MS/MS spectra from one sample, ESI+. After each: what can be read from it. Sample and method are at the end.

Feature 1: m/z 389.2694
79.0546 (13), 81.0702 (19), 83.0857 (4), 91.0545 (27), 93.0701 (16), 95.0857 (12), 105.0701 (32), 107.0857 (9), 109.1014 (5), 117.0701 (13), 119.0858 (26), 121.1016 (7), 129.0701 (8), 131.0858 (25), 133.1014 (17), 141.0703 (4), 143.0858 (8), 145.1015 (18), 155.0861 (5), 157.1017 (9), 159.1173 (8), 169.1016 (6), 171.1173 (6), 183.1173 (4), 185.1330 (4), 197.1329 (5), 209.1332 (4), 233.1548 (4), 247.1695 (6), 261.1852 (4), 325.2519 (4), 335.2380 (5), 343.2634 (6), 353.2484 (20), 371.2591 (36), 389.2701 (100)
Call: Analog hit: Gitoxigenin | CC12CCC(O)CC1CCC1C2CCC2(C)C(C3=CC(=O)OC3)C(O)CC12O | [M+H-H2O]+ | delta +16.0313 | +CH4. Ion formula C24H37O4+. The link is tentative. It comes off at 12.2 min.
Assigned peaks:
  m/z 79.0546 C6H7+
  m/z 81.0702 C6H9+
  m/z 83.0857 C6H11+
  m/z 91.0545 C7H7+
  m/z 93.0701 C7H9+
  m/z 95.0857 C7H11+
  m/z 105.0701 C8H9+
  m/z 107.0857 C8H11+
  m/z 109.1014 C8H13+
  m/z 117.0701 C9H9+
  m/z 119.0858 C9H11+
  m/z 129.0701 C10H9+
  m/z 131.0858 C10H11+
  m/z 141.0703 C11H9+
  m/z 143.0858 C11H11+
  m/z 145.1015 C11H13+
  m/z 155.0861 C12H11+
  m/z 157.1017 C12H13+
  m/z 159.1173 C12H15+
  m/z 169.1016 C13H13+
  m/z 171.1173 C13H15+
  m/z 183.1173 C14H15+
  m/z 185.1330 C14H17+
  m/z 197.1329 C15H17+ (loss of C9H20O4)
  m/z 209.1332 C16H17+ (loss of C8H20O4)
  m/z 325.2519 C23H33O+ (loss of CH2O2 + H2O)
  m/z 335.2380 C24H31O+ (loss of 3 H2O)
  m/z 353.2484 C24H33O2+ (loss of 2 H2O)
  m/z 371.2591 C24H35O3+ (loss of H2O)
  m/z 389.2701 C24H37O4+ (precursor)

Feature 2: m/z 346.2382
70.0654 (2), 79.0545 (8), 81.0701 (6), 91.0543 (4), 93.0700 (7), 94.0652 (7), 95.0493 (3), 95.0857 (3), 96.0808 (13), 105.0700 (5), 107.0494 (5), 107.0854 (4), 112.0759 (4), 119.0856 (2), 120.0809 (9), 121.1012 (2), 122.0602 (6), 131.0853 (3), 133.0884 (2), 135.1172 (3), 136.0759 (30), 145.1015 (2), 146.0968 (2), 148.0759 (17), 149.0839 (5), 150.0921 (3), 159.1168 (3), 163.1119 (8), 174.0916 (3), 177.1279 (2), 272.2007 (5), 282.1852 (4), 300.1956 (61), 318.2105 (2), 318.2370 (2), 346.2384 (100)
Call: Likely formula C21H31NO3 ([M+H]+, ion C21H32NO3+). It comes off at 11.6 min.
Assigned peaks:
  m/z 79.0545 C6H7+
  m/z 81.0701 C6H9+
  m/z 91.0543 C7H7+
  m/z 93.0700 C7H9+
  m/z 94.0652 C6H8N+
  m/z 95.0493 C6H7O+
  m/z 95.0857 C7H11+
  m/z 96.0808 C6H10N+
  m/z 105.0700 C8H9+
  m/z 107.0494 C7H7O+
  m/z 107.0854 C8H11+
  m/z 112.0759 C6H10NO+
  m/z 119.0856 C9H11+
  m/z 120.0809 C8H10N+
  m/z 122.0602 C7H8NO+
  m/z 131.0853 C10H11+
  m/z 135.1172 C10H15+
  m/z 136.0759 C8H10NO+
  m/z 148.0759 C9H10NO+ (loss of C12H22O2)
  m/z 150.0921 C9H12NO+ (loss of C12H20O2)
  m/z 159.1168 C12H15+ (loss of C9H17NO3)
  m/z 163.1119 C11H15O+ (loss of C10H17NO2)
  m/z 174.0916 C11H12NO+ (loss of C10H20O2)
  m/z 272.2007 C18H26NO+ (loss of C3H6O2)
  m/z 282.1852 C19H24NO+ (loss of C2H8O2)
  m/z 300.1956 C19H26NO2+ (loss of C2H6O)
  m/z 346.2384 C21H32NO3+ (precursor)

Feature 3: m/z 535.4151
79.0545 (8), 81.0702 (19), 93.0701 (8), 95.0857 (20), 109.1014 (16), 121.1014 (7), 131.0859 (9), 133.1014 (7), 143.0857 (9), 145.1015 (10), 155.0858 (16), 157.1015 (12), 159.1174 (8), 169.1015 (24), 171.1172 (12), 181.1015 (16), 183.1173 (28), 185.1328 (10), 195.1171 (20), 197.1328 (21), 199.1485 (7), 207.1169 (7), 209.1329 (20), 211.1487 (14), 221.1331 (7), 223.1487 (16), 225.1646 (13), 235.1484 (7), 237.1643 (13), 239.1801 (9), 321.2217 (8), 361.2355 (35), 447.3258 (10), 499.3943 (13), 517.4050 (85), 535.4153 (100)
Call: Composition C36H55O3+; not identified further. It comes off at 11.9 min.
Assigned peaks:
  m/z 79.0545 C6H7+
  m/z 81.0702 C6H9+
  m/z 93.0701 C7H9+
  m/z 95.0857 C7H11+
  m/z 109.1014 C8H13+
  m/z 131.0859 C10H11+
  m/z 143.0857 C11H11+
  m/z 145.1015 C11H13+
  m/z 155.0858 C12H11+
  m/z 157.1015 C12H13+
  m/z 159.1174 C12H15+
  m/z 169.1015 C13H13+
  m/z 171.1172 C13H15+
  m/z 181.1015 C14H13+
  m/z 183.1173 C14H15+
  m/z 185.1328 C14H17+
  m/z 195.1171 C15H15+
  m/z 197.1328 C15H17+
  m/z 199.1485 C15H19+
  m/z 207.1169 C16H15+
  m/z 209.1329 C16H17+
  m/z 211.1487 C16H19+
  m/z 221.1331 C17H17+
  m/z 223.1487 C17H19+
  m/z 225.1646 C17H21+
  m/z 235.1484 C18H19+
  m/z 237.1643 C18H21+
  m/z 239.1801 C18H23+
  m/z 321.2217 C23H29O+
  m/z 447.3258 C31H43O2+ (loss of C5H12O)
  m/z 499.3943 C36H51O+ (loss of 2 H2O)
  m/z 517.4050 C36H53O2+ (loss of H2O)
  m/z 535.4153 C36H55O3+ (precursor)

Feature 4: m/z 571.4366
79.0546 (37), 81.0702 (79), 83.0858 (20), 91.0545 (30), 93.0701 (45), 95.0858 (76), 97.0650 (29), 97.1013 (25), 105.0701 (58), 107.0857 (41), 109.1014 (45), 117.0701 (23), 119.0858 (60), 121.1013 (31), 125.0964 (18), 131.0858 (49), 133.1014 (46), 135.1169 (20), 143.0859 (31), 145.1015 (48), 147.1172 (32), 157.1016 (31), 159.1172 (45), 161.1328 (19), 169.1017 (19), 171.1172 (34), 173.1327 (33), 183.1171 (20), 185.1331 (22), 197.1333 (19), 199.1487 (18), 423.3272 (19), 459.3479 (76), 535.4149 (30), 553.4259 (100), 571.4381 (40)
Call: Level 3: related to the [M+H]+ ion of 3-O-Acetyl-16alpha-hydroxytrametenolic acid, CC(=O)OC1CCC2(C)C3=C(CCC2C1(C)C)C1(C)CC(O)C(C(CCC=C(C)C)C(=O)O)C1(C)CC3, with +C4H8 (+56.0626 Da). That gives C36H58O5 ([M+H]+). Treat the relationship as a lead only. It comes off at 11.9 min.
Assigned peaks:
  m/z 79.0546 C6H7+
  m/z 81.0702 C6H9+
  m/z 91.0545 C7H7+
  m/z 93.0701 C7H9+
  m/z 95.0858 C7H11+
  m/z 105.0701 C8H9+
  m/z 107.0857 C8H11+
  m/z 109.1014 C8H13+
  m/z 117.0701 C9H9+
  m/z 119.0858 C9H11+
  m/z 131.0858 C10H11+
  m/z 135.1169 C10H15+
  m/z 143.0859 C11H11+
  m/z 145.1015 C11H13+
  m/z 147.1172 C11H15+
  m/z 157.1016 C12H13+
  m/z 159.1172 C12H15+
  m/z 161.1328 C12H17+
  m/z 169.1017 C13H13+
  m/z 171.1172 C13H15+
  m/z 173.1327 C13H17+
  m/z 183.1171 C14H15+
  m/z 185.1331 C14H17+
  m/z 197.1333 C15H17+
  m/z 199.1487 C15H19+
  m/z 571.4381 C36H59O5+ (precursor)

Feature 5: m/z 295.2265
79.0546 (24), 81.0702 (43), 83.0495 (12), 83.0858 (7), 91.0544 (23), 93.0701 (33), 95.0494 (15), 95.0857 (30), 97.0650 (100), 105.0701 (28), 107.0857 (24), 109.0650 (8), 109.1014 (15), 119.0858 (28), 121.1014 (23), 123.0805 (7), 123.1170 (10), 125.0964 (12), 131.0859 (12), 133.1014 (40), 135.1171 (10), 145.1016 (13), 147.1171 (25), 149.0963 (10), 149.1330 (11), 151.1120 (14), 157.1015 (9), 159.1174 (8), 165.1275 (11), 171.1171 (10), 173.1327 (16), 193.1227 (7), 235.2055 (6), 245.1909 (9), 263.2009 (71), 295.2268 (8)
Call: Level 3: related to FA 18:4, with +H2O (+18.0106 Da). That gives C18H31O3+. The formula is firmer than the structure. It comes off at 12.2 min.
Assigned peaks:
  m/z 79.0546 C6H7+
  m/z 81.0702 C6H9+
  m/z 83.0495 C5H7O+
  m/z 83.0858 C6H11+
  m/z 91.0544 C7H7+
  m/z 93.0701 C7H9+
  m/z 95.0494 C6H7O+
  m/z 95.0857 C7H11+
  m/z 97.0650 C6H9O+ (loss of C12H22O2)
  m/z 105.0701 C8H9+ (loss of C10H22O3)
  m/z 107.0857 C8H11+ (loss of C10H20O3)
  m/z 109.0650 C7H9O+ (loss of C11H22O2)
  m/z 109.1014 C8H13+ (loss of C10H18O3)
  m/z 119.0858 C9H11+ (loss of C9H20O3)
  m/z 123.0805 C8H11O+ (loss of C10H20O2)
  m/z 123.1170 C9H15+ (loss of C9H16O3)
  m/z 125.0964 C8H13O+ (loss of C10H18O2)
  m/z 131.0859 C10H11+ (loss of C8H20O3)
  m/z 135.1171 C10H15+ (loss of C8H16O3)
  m/z 145.1016 C11H13+ (loss of C7H18O3)
  m/z 147.1171 C11H15+ (loss of C7H16O3)
  m/z 149.0963 C10H13O+ (loss of C8H18O2)
  m/z 149.1330 C11H17+ (loss of C7H14O3)
  m/z 151.1120 C10H15O+ (loss of C8H16O2)
  m/z 159.1174 C12H15+ (loss of C6H16O3)
  m/z 165.1275 C11H17O+ (loss of C7H14O2)
  m/z 193.1227 C12H17O2+ (loss of C6H14O)
  m/z 295.2268 C18H31O3+ (precursor)

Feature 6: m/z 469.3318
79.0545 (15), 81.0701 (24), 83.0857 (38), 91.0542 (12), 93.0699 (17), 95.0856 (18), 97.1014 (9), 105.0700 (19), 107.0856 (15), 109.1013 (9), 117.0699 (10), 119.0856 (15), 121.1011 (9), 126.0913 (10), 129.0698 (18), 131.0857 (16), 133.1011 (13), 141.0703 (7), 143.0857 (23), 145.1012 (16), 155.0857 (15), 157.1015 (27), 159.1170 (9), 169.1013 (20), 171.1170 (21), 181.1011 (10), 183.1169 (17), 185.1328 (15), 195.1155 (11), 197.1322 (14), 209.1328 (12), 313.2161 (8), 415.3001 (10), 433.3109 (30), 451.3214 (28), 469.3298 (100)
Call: Composition C30H45O4+; not identified further. It comes off at 11.2 min.
Assigned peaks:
  m/z 79.0545 C6H7+
  m/z 81.0701 C6H9+
  m/z 83.0857 C6H11+
  m/z 91.0542 C7H7+
  m/z 93.0699 C7H9+
  m/z 95.0856 C7H11+
  m/z 97.1014 C7H13+
  m/z 105.0700 C8H9+
  m/z 107.0856 C8H11+
  m/z 109.1013 C8H13+
  m/z 117.0699 C9H9+
  m/z 119.0856 C9H11+
  m/z 129.0698 C10H9+
  m/z 131.0857 C10H11+
  m/z 141.0703 C11H9+
  m/z 143.0857 C11H11+
  m/z 145.1012 C11H13+
  m/z 155.0857 C12H11+
  m/z 157.1015 C12H13+
  m/z 159.1170 C12H15+
  m/z 169.1013 C13H13+
  m/z 171.1170 C13H15+
  m/z 181.1011 C14H13+
  m/z 183.1169 C14H15+
  m/z 185.1328 C14H17+
  m/z 197.1322 C15H17+
  m/z 209.1328 C16H17+
  m/z 313.2161 C21H29O2+ (loss of C9H16O2)
  m/z 415.3001 C30H39O+ (loss of 3 H2O)
  m/z 433.3109 C30H41O2+ (loss of 2 H2O)
  m/z 451.3214 C30H43O3+ (loss of H2O)
  m/z 469.3298 C30H45O4+ (precursor)

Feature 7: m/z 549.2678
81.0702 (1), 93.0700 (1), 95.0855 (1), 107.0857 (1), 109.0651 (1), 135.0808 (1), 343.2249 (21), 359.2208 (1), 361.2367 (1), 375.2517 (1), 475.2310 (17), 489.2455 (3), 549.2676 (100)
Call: Likely formula C27H42O10 ([M+Na]+, ion C27H42NaO10+). It comes off at 11.7 min.
Assigned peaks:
  m/z 81.0702 C6H9+
  m/z 93.0700 C7H9+
  m/z 109.0651 C7H9O+
  m/z 343.2249 C20H32NaO3+
  m/z 375.2517 C21H36NaO4+ (loss of C6H6O6)
  m/z 475.2310 C24H36NaO8+ (loss of C3H6O2)
  m/z 489.2455 C25H38NaO8+ (loss of C2H4O2)
  m/z 549.2676 C27H42NaO10+ (precursor)

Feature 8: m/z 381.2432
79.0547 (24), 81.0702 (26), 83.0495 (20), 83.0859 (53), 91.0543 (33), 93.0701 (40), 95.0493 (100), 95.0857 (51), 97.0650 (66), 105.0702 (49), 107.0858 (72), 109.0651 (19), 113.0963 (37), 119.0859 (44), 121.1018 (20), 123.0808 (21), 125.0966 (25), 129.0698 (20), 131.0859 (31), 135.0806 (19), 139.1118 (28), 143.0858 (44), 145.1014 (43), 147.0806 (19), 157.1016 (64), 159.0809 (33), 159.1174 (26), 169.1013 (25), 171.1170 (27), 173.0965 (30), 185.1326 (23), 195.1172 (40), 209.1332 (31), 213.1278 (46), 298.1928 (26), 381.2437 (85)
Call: Level 3: related to the [M+H]+ ion of Drospirenone, CC12CCC(=O)C=C1C1CC1C1C2CCC2(C)C1C1CC1C21CCC(=O)O1, with +CH2 (+14.0157 Da). So [M+H]+ of C25H32O3. The scaffold is a hypothesis. It comes off at 12.2 min.
Assigned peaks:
  m/z 79.0547 C6H7+
  m/z 81.0702 C6H9+
  m/z 83.0495 C5H7O+
  m/z 83.0859 C6H11+
  m/z 91.0543 C7H7+
  m/z 93.0701 C7H9+
  m/z 95.0493 C6H7O+
  m/z 95.0857 C7H11+
  m/z 97.0650 C6H9O+
  m/z 105.0702 C8H9+
  m/z 107.0858 C8H11+
  m/z 109.0651 C7H9O+
  m/z 119.0859 C9H11+
  m/z 123.0808 C8H11O+
  m/z 129.0698 C10H9+
  m/z 131.0859 C10H11+
  m/z 135.0806 C9H11O+
  m/z 143.0858 C11H11+
  m/z 145.1014 C11H13+
  m/z 147.0806 C10H11O+
  m/z 157.1016 C12H13+
  m/z 159.0809 C11H11O+
  m/z 159.1174 C12H15+
  m/z 169.1013 C13H13+
  m/z 171.1170 C13H15+
  m/z 173.0965 C12H13O+
  m/z 185.1326 C14H17+ (loss of C11H16O3)
  m/z 195.1172 C15H15+ (loss of C10H18O3)
  m/z 209.1332 C16H17+ (loss of C9H16O3)
  m/z 381.2437 C25H33O3+ (precursor)

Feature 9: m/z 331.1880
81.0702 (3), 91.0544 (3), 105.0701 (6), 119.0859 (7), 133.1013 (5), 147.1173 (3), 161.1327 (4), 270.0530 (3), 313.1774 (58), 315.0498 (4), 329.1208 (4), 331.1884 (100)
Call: Likely formula C18H28O4 ([M+Na]+, ion C18H28NaO4+). It comes off at 11.9 min.
Assigned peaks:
  m/z 81.0702 C6H9+
  m/z 91.0544 C7H7+
  m/z 105.0701 C8H9+
  m/z 119.0859 C9H11+
  m/z 147.1173 C11H15+ (loss of C7H13NaO4)
  m/z 161.1327 C12H17+ (loss of C6H11NaO4)
  m/z 313.1774 C18H26NaO3+ (loss of H2O)
  m/z 331.1884 C18H28NaO4+ (precursor)

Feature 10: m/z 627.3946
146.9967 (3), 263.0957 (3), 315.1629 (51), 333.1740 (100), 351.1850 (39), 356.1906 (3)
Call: Not annotated. It comes off at 11.9 min.

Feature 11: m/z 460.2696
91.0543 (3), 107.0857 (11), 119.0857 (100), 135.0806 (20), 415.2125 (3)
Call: Precursor ion composition C26H38NO6+; no structure assigned. It comes off at 11.2 min.
Assigned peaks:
  m/z 107.0857 C8H11+
  m/z 119.0857 C9H11+
  m/z 135.0806 C9H11O+

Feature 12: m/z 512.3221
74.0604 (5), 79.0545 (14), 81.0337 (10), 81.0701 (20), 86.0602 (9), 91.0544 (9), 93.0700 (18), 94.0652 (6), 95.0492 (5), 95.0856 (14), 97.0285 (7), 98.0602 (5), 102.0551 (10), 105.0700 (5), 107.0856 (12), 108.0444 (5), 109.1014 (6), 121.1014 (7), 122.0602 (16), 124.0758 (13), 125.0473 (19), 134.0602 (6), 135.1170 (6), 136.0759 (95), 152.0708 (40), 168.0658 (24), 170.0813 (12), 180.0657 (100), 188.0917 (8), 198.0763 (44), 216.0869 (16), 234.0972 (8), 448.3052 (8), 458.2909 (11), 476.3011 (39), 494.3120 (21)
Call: Composition C27H46NO8+; not identified further. It comes off at 11.3 min.
Assigned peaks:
  m/z 74.0604 C3H8NO+
  m/z 79.0545 C6H7+
  m/z 81.0337 C5H5O+
  m/z 81.0701 C6H9+
  m/z 86.0602 C4H8NO+
  m/z 91.0544 C7H7+
  m/z 93.0700 C7H9+
  m/z 94.0652 C6H8N+
  m/z 95.0492 C6H7O+
  m/z 95.0856 C7H11+
  m/z 97.0285 C5H5O2+
  m/z 98.0602 C5H8NO+
  m/z 102.0551 C4H8NO2+
  m/z 105.0700 C8H9+
  m/z 107.0856 C8H11+
  m/z 108.0444 C6H6NO+
  m/z 109.1014 C8H13+
  m/z 122.0602 C7H8NO+
  m/z 124.0758 C7H10NO+
  m/z 125.0473 C6H7NO2+•
  m/z 134.0602 C8H8NO+
  m/z 135.1170 C10H15+
  m/z 136.0759 C8H10NO+
  m/z 152.0708 C8H10NO2+
  m/z 168.0658 C8H10NO3+
  m/z 170.0813 C8H12NO3+
  m/z 180.0657 C9H10NO3+
  m/z 188.0917 C8H14NO4+
  m/z 198.0763 C9H12NO4+
  m/z 216.0869 C9H14NO5+
  m/z 234.0972 C9H16NO6+
  m/z 448.3052 C26H42NO5+ (loss of CH2O2 + H2O)
  m/z 458.2909 C27H40NO5+ (loss of 3 H2O)
  m/z 476.3011 C27H42NO6+ (loss of 2 H2O)
  m/z 494.3120 C27H44NO7+ (loss of H2O)

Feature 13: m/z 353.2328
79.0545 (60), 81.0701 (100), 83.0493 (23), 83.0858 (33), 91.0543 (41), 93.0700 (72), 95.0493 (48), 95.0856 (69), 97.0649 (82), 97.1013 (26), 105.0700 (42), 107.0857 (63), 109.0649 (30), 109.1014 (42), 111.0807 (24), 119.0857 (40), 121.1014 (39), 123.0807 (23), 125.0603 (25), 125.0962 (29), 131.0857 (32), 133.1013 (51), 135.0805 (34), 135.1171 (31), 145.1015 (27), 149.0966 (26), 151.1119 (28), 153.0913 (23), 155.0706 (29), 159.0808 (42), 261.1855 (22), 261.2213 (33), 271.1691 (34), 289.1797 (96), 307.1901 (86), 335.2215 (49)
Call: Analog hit: Sterebin A | CC(=O)C=CC1C(C)(O)C(O)C(O)C2C(C)(C)CCCC21C | [M+H]+ | delta +42.0106 | +C2H2O. That gives C20H32O5 ([M+H]+). Treat the relationship as a lead only. It comes off at 11.5 min.
Assigned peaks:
  m/z 79.0545 C6H7+
  m/z 81.0701 C6H9+
  m/z 83.0493 C5H7O+
  m/z 83.0858 C6H11+
  m/z 91.0543 C7H7+
  m/z 93.0700 C7H9+
  m/z 95.0493 C6H7O+
  m/z 95.0856 C7H11+
  m/z 97.0649 C6H9O+
  m/z 97.1013 C7H13+
  m/z 105.0700 C8H9+
  m/z 107.0857 C8H11+
  m/z 109.0649 C7H9O+
  m/z 109.1014 C8H13+
  m/z 111.0807 C7H11O+
  m/z 119.0857 C9H11+
  m/z 123.0807 C8H11O+
  m/z 125.0603 C7H9O2+
  m/z 125.0962 C8H13O+
  m/z 131.0857 C10H11+
  m/z 135.0805 C9H11O+
  m/z 135.1171 C10H15+
  m/z 145.1015 C11H13+
  m/z 149.0966 C10H13O+
  m/z 151.1119 C10H15O+
  m/z 153.0913 C9H13O2+
  m/z 159.0808 C11H11O+ (loss of C9H22O4)

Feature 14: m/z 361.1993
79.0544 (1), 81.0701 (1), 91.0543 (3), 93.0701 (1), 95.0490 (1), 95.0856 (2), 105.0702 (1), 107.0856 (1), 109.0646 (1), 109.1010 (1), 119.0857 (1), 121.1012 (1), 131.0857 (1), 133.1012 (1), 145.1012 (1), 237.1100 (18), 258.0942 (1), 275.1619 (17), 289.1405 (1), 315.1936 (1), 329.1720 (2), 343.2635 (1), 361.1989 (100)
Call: Likely formula C19H30O5 ([M+Na]+, ion C19H30NaO5+). It comes off at 11.5 min.
Assigned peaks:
  m/z 81.0701 C6H9+
  m/z 91.0543 C7H7+
  m/z 93.0701 C7H9+
  m/z 95.0490 C6H7O+
  m/z 95.0856 C7H11+
  m/z 105.0702 C8H9+
  m/z 107.0856 C8H11+
  m/z 109.1010 C8H13+
  m/z 119.0857 C9H11+
  m/z 145.1012 C11H13+
  m/z 237.1100 C11H18NaO4+ (loss of C8H12O)
  m/z 275.1619 C15H24NaO3+ (loss of C4H6O2)
  m/z 289.1405 C15H22NaO4+ (loss of C4H8O)
  m/z 315.1936 C18H28NaO3+ (loss of CH2O2)
  m/z 329.1720 C18H26NaO4+ (loss of CH4O)
  m/z 361.1989 C19H30NaO5+ (precursor)

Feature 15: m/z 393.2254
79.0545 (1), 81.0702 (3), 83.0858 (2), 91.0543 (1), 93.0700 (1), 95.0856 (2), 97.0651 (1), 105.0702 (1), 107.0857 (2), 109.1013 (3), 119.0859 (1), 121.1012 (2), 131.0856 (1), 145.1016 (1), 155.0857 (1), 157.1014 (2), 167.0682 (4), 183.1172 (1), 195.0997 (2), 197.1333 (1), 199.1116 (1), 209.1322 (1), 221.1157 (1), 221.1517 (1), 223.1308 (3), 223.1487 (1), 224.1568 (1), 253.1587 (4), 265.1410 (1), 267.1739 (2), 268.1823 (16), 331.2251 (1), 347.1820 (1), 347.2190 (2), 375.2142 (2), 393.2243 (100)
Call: Likely formula C20H34O6 ([M+Na]+, ion C20H34NaO6+). It comes off at 11.5 min.
Assigned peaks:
  m/z 81.0702 C6H9+
  m/z 83.0858 C6H11+
  m/z 91.0543 C7H7+
  m/z 93.0700 C7H9+
  m/z 95.0856 C7H11+
  m/z 97.0651 C6H9O+
  m/z 105.0702 C8H9+
  m/z 107.0857 C8H11+
  m/z 109.1013 C8H13+
  m/z 119.0859 C9H11+
  m/z 131.0856 C10H11+
  m/z 145.1016 C11H13+
  m/z 157.1014 C12H13+
  m/z 167.0682 C7H12NaO3+
  m/z 183.1172 C14H15+
  m/z 195.0997 C9H16NaO3+ (loss of C11H18O3)
  m/z 199.1116 C14H15O+ (loss of C6H19NaO5)
  m/z 209.1322 C16H17+ (loss of C4H17NaO6)
  m/z 221.1157 C11H18NaO3+ (loss of C9H16O3)
  m/z 221.1517 C12H22NaO2+ (loss of C8H12O4)
  m/z 223.1308 C11H20NaO3+ (loss of C9H14O3)
  m/z 223.1487 C17H19+ (loss of C3H15NaO6)
  m/z 253.1587 C18H21O+ (loss of C2H13NaO5)
  m/z 265.1410 C13H22NaO4+ (loss of C7H12O2)
  m/z 267.1739 C19H23O+ (loss of CH11NaO5)
  m/z 268.1823 C19H24O+•
  m/z 331.2251 C19H32NaO3+ (loss of CH2O3)
  m/z 347.1820 C18H28NaO5+ (loss of C2H6O)
  m/z 347.2190 C19H32NaO4+ (loss of CH2O2)
  m/z 375.2142 C20H32NaO5+ (loss of H2O)
  m/z 393.2243 C20H34NaO6+ (precursor)

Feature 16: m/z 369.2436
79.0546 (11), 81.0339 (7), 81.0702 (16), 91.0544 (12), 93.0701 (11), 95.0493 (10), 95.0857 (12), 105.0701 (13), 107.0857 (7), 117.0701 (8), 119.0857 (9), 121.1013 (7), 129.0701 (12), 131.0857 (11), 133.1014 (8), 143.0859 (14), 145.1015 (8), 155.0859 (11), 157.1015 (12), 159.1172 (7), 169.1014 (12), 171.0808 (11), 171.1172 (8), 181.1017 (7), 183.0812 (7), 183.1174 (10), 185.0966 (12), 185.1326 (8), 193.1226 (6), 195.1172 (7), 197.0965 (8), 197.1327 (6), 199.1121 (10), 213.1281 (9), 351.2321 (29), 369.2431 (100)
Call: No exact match. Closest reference: Iloprost, CC#CCC(C)C(O)C=CC1C(O)CC2CC(=CCCCC(=O)O)CC21 ([M+H-2H2O]+ 325.2162), shifted by +44.0262 (+C2H4O). That gives C24H33O3+. The formula is firmer than the structure. It comes off at 11.9 min.
Assigned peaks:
  m/z 79.0546 C6H7+
  m/z 81.0702 C6H9+
  m/z 91.0544 C7H7+
  m/z 93.0701 C7H9+
  m/z 95.0493 C6H7O+
  m/z 95.0857 C7H11+
  m/z 105.0701 C8H9+
  m/z 107.0857 C8H11+
  m/z 117.0701 C9H9+
  m/z 119.0857 C9H11+
  m/z 129.0701 C10H9+
  m/z 131.0857 C10H11+
  m/z 143.0859 C11H11+
  m/z 145.1015 C11H13+
  m/z 155.0859 C12H11+
  m/z 157.1015 C12H13+
  m/z 159.1172 C12H15+
  m/z 169.1014 C13H13+
  m/z 171.1172 C13H15+ (loss of C11H18O3)
  m/z 181.1017 C14H13+ (loss of C10H20O3)
  m/z 183.1174 C14H15+ (loss of C10H18O3)
  m/z 185.0966 C13H13O+ (loss of C11H20O2)
  m/z 185.1326 C14H17+ (loss of C10H16O3)
  m/z 195.1172 C15H15+ (loss of C9H18O3)
  m/z 197.0965 C14H13O+ (loss of C10H20O2)
  m/z 197.1327 C15H17+ (loss of C9H16O3)
  m/z 199.1121 C14H15O+ (loss of C10H18O2)
  m/z 213.1281 C15H17O+ (loss of C9H16O2)
  m/z 351.2321 C24H31O2+ (loss of H2O)
  m/z 369.2431 C24H33O3+ (precursor)

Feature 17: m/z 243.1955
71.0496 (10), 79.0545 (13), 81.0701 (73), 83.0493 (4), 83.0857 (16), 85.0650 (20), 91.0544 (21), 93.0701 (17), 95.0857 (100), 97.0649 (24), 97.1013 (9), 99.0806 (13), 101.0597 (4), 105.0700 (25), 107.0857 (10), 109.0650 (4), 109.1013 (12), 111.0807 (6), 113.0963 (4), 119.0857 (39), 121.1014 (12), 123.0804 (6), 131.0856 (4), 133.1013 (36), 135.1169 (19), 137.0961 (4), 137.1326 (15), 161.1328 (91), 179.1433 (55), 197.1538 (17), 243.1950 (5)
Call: Composition C14H27O3+; not identified further. Class: Fatty Acyls. It comes off at 11.6 min.
Assigned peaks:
  m/z 71.0496 C4H7O+ (loss of C10H20O2)
  m/z 79.0545 C6H7+ (loss of C8H20O3)
  m/z 81.0701 C6H9+ (loss of C8H18O3)
  m/z 83.0493 C5H7O+ (loss of C9H20O2)
  m/z 83.0857 C6H11+ (loss of C8H16O3)
  m/z 85.0650 C5H9O+ (loss of C9H18O2)
  m/z 91.0544 C7H7+ (loss of C7H20O3)
  m/z 93.0701 C7H9+ (loss of C7H18O3)
  m/z 95.0857 C7H11+ (loss of C7H16O3)
  m/z 97.0649 C6H9O+ (loss of C8H18O2)
  m/z 97.1013 C7H13+ (loss of C7H14O3)
  m/z 99.0806 C6H11O+ (loss of C8H16O2)
  m/z 105.0700 C8H9+ (loss of C6H18O3)
  m/z 107.0857 C8H11+ (loss of C6H16O3)
  m/z 109.0650 C7H9O+ (loss of C7H18O2)
  m/z 109.1013 C8H13+ (loss of C6H14O3)
  m/z 111.0807 C7H11O+ (loss of C7H16O2)
  m/z 113.0963 C7H13O+ (loss of C7H14O2)
  m/z 119.0857 C9H11+ (loss of C5H16O3)
  m/z 123.0804 C8H11O+ (loss of C6H16O2)
  m/z 137.1326 C10H17+ (loss of C4H10O3)
  m/z 161.1328 C12H17+ (loss of C2H10O3)
  m/z 179.1433 C12H19O+ (loss of C2H8O2)
  m/z 197.1538 C12H21O2+ (loss of C2H6O)
  m/z 243.1950 C14H27O3+ (precursor)

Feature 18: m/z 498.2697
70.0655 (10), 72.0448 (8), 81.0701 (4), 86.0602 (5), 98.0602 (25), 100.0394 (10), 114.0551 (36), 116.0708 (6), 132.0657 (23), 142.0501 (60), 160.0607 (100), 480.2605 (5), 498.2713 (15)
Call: Tentative composition C25H40NO9+. It comes off at 11.5 min.
Assigned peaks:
  m/z 70.0655 C4H8N+
  m/z 72.0448 C3H6NO+
  m/z 86.0602 C4H8NO+
  m/z 98.0602 C5H8NO+
  m/z 100.0394 C4H6NO2+
  m/z 114.0551 C5H8NO2+
  m/z 116.0708 C5H10NO2+
  m/z 132.0657 C5H10NO3+
  m/z 142.0501 C6H8NO3+
  m/z 160.0607 C6H10NO4+
  m/z 480.2605 C25H38NO8+ (loss of H2O)
  m/z 498.2713 C25H40NO9+ (precursor)

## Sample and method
Organism listed for the study: Solanum lycopersicum
Mass spectrometer: Q Exactive
This injection: material: soil; extract: methanol-water (1:1); method: Scherzo column, positive ESI, Q Exactive
Dataset: Tomato Endophyte Positive Mode
Keywords: Tomato, Endophyte
MassIVE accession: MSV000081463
